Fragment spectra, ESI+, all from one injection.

{"spectrum": "S1", "pepmass": 636.4566, "charge_state": "1+", "masses": [495.4390,137.0262,123.1167,109.1011,97.1011,95.0854,89.0598,83.0856,81.0701,57.0704], "heights": [100,15,18,24,24,20,19,21,20,14], "annotation": ["C31H59O4+","","","C8H13+","C7H13+","C7H11+","","C6H11+","C6H9+","C4H9+"]}
Assignment: PE 28:0, C33H66NO8P, [M+H]+; phosphatidylethanolamine by its class-specific fragments. Retention 17.4 min.

{"spectrum": "S2", "pepmass": 241.1784, "charge_state": "1+", "masses": [223.1683,205.1580,187.1472,177.1630,123.0799,121.1007,119.0851,85.0650,71.0495,57.0704], "heights": [100,27,17,21,10,45,22,92,11,40], "annotation": ["C14H23O2+","C14H21O+","C14H19+","C13H21+","C8H11O+","C9H13+","C9H11+","C5H9O+","C4H7O+","C4H9+"]}
Assignment: Ion formula C14H25O3+; adduct and structure open. Confidence 1.00. Retention 17.4 min.

{"spectrum": "S3", "pepmass": 250.2151, "charge_state": "1+", "masses": [250.2156,226.9267,209.1884,208.2049,191.1782,152.1432,138.0908,135.1164,98.9842,59.0494], "heights": [53,5,6,100,17,5,26,22,25,7], "annotation": ["C16H28NO+ precursor","","","C14H26N+","","C10H18N+","C8H12NO+","C10H15+","","C3H7O+"]}
Assignment: Ion formula C16H28NO+; adduct and structure open. Confidence 0.99. Retention 17.3 min.

{"spectrum": "S4", "pepmass": 286.2721, "charge_state": "1+", "masses": [286.2730,268.2622,104.0705,100.0757,86.0603,85.1013,71.0859,58.0656,57.0704,56.0500], "heights": [100,4,35,16,3,2,11,2,9,4], "annotation": ["C17H36NO2+ precursor","C17H34NO+","C4H10NO2+","C5H10NO+","C4H8NO+","C6H13+","C5H11+","C3H8N+","C4H9+","C3H6N+"]}
Assignment: C17H36NO2+; most likely C17H35NO2 as [M+H]+. No structure assigned. Confidence 0.74. Retention 17.5 min.
Possible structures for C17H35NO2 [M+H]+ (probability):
4-oxido-4-tridecylmorpholin-4-ium, CCCCCCCCCCCCC[N+]1([O-])CCOCC1 10%
not listed 90%

{"spectrum": "S5", "pepmass": 664.4084, "charge_state": "1+", "masses": [647.3843,496.2678,495.2647,277.1822,217.1608,147.0466,121.0314,89.0599,71.0859,57.0704], "heights": [100,79,43,39,46,46,63,65,28,33], "annotation": ["C37H56N2NaO4S+","","C27H40N2NaO3S+","","","C6H11O2S+","C4H9O2S+","","C5H11+","C4H9+"]}
Assignment: Formula C37H59N3O4S ([M+Na]+), rings plus double bonds: 10. No structure assigned. Retention 17.6 min.

{"spectrum": "S6", "pepmass": 391.2824, "charge_state": "1+", "masses": [373.2738,355.2615,337.2494,319.2406,309.2560,215.1787,149.1315,149.0225,145.1003,71.0859], "heights": [8,60,29,5,100,11,9,30,21,5], "annotation": ["C24H37O3+","C24H35O2+","","C24H31+","","C16H23+","C11H17+","C8H5O3+","C11H13+",""]}
Assignment: [M+H]+ of 12-Ketolithocholic acid (C24H38O4); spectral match. CC(CCC(=O)O)C1CCC2C3CCC4CC(O)CCC4(C)C3CC(=O)C12C. Belongs to Steroids and steroid derivatives. Retention 17.4 min.

{"spectrum": "S7", "pepmass": 345.2253, "charge_state": "1+", "masses": [199.1673,181.1574,163.1474,147.0645,129.0540,123.1157,111.0438,101.0596,83.0495,55.0548], "heights": [6,34,38,19,53,5,100,68,5,8], "annotation": ["","","C12H19+","C6H11O4+","C6H9O3+","","C6H7O2+","C5H9O2+","C5H7O+","C4H7+"]}
Assignment: C18H33O6+; most likely C18H32O6 as [M+H]+. No structure assigned. Likely class: Fatty Acyls. Confidence 0.99. Retention 17.6 min.
Possible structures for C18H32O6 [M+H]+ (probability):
O=C(O)CCCCCCCCCCCOC(=O)CCCCC(=O)O (in silico) 12%
CCCCCCCCCC(CC(=O)O)OC(=O)CCCCC(=O)O (in silico) 3%
not listed 85%

{"spectrum": "S8", "pepmass": 648.4562, "charge_state": "1+", "masses": [507.4389,211.2048,123.1166,109.1011,97.1012,95.0856,83.0858,81.0702,71.0858,57.0705], "heights": [100,12,12,17,13,22,12,17,13,15], "annotation": ["C32H59O4+","C14H27O+","","C8H13+","C7H13+","C7H11+","C6H11+","C6H9+","C5H11+","C4H9+"]}
Assignment: Level 3: PE 29:1 | C34H66NO8P | [M+H]+. Retention 17.3 min.

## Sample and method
Source: Roseibacterium elongatum
Acquired on: Q Exactive Plus
Preparation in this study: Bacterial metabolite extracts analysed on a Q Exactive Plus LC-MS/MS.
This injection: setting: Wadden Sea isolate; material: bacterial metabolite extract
Title: microbeMASST submission MPI Bremen
Tags: Bacteria, Metabolite extract
